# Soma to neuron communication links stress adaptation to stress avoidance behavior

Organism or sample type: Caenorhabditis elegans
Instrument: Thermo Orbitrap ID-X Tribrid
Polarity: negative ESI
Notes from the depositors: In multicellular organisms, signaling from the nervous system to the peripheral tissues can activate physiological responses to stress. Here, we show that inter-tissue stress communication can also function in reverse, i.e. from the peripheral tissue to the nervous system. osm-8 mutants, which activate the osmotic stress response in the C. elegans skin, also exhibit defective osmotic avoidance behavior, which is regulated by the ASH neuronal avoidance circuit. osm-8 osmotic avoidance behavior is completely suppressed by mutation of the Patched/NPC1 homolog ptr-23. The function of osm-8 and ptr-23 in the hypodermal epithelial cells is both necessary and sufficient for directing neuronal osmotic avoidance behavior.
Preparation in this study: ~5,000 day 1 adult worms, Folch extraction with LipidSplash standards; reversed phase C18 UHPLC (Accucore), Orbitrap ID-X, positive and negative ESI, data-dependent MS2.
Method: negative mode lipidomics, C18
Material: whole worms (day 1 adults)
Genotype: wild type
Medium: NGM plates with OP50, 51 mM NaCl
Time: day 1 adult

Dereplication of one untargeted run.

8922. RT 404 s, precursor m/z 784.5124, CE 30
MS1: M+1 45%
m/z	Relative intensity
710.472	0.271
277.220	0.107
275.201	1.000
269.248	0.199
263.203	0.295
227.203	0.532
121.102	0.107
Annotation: phosphatidylcholine; PC 14:0_18:4; C40H72NO8P; [M+CH3COO]-. Double-bond positions are not determined.
Peaks: 275.201: C18H27O2-; 269.248: C17H33O2-; 121.102: C9H13-

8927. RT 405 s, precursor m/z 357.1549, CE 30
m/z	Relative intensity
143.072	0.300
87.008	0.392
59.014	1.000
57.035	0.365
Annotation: The ion is C17H25O8-. Estimated probability 0.96.
Peaks: 143.072: C7H11O3-; 87.008: C3H3O3-; 59.014: C2H3O2-; 57.035: C3H5O-

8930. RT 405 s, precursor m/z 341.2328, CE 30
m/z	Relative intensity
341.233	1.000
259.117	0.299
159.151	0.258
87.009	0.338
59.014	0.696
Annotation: The ion is C19H33O5-. Estimated probability 0.96.
Peaks: 341.233: precursor; 87.009: C3H3O3-; 59.014: C2H3O2-

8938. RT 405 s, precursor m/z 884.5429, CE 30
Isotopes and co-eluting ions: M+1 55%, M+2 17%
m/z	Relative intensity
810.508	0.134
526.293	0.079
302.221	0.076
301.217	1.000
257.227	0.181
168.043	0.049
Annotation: phosphatidylcholine; PC 20:5_20:5; C48H76NO8P; [M+CH3COO]-.
Peaks: 810.508: C47H73NO8P- (C3H6O2 lost); 526.293: C27H45NO7P-; 301.217: C20H29O2-; 257.227: C19H29-; 168.043: C4H11NO4P-

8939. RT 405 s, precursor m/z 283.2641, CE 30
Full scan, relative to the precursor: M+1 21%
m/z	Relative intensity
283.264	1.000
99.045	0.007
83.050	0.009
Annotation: Ion C18H35O2-, likely [M-H]- of C18H36O2; structure open. Likely class: Fatty Acyls. Estimated probability 0.98.
Peaks: 283.264: precursor; 99.045: C5H7O2- (C13H28 lost); 83.050: C5H7O-

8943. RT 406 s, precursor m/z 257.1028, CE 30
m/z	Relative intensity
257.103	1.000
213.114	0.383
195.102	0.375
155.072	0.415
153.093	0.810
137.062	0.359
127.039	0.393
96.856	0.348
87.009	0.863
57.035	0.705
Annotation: The ion is C12H17O6-. Estimated probability 0.99.
Peaks: 257.103: precursor; 195.102: C11H15O3- (CH2O3 lost); 155.072: C8H11O3- (C4H6O3 lost); 153.093: C9H13O2- (C3H4O4 lost); 127.039: C6H7O3- (C6H10O3 lost); 87.009: C3H3O3- (C9H14O3 lost); 57.035: C3H5O-

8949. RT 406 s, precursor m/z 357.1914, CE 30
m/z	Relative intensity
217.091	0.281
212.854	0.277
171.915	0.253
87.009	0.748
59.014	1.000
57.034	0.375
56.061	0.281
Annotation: The ion is C18H29O7-. Estimated probability 0.99.
Peaks: 87.009: C3H3O3-; 59.014: C2H3O2-; 57.034: C3H5O-

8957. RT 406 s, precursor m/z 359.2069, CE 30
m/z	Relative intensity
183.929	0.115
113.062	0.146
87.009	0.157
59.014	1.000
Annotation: The ion is C18H31O7-. Estimated probability 0.98.
Peaks: 113.062: C6H9O2-; 87.009: C3H3O3-; 59.014: C2H3O2-

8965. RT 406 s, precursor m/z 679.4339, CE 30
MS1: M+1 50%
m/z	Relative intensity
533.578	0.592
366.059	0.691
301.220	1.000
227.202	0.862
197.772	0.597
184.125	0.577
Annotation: Not annotated.

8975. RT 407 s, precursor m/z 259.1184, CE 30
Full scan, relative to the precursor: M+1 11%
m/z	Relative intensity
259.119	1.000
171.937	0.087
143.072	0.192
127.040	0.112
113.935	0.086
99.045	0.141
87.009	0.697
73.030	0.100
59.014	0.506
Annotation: The ion is C12H19O6-. Estimated probability 1.00.
Peaks: 259.119: precursor; 143.072: C7H11O3- (C5H8O3 lost); 127.040: C6H7O3- (C6H12O3 lost); 99.045: C5H7O2- (C7H12O4 lost); 87.009: C3H3O3- (C9H16O3 lost); 73.030: C3H5O2- (C9H14O4 lost); 59.014: C2H3O2-

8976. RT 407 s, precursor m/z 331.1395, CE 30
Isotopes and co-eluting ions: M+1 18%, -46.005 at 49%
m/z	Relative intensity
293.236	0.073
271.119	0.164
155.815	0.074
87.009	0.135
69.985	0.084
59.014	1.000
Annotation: The ion is C15H23O8-. Estimated probability 0.99.
Peaks: 271.119: C13H19O6- (C2H4O2 lost); 87.009: C3H3O3-; 59.014: C2H3O2-

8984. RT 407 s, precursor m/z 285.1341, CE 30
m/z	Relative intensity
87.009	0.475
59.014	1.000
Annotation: The ion is C14H21O6-. Estimated probability 0.98.
Peaks: 87.009: C3H3O3- (C11H18O3 lost); 59.014: C2H3O2-
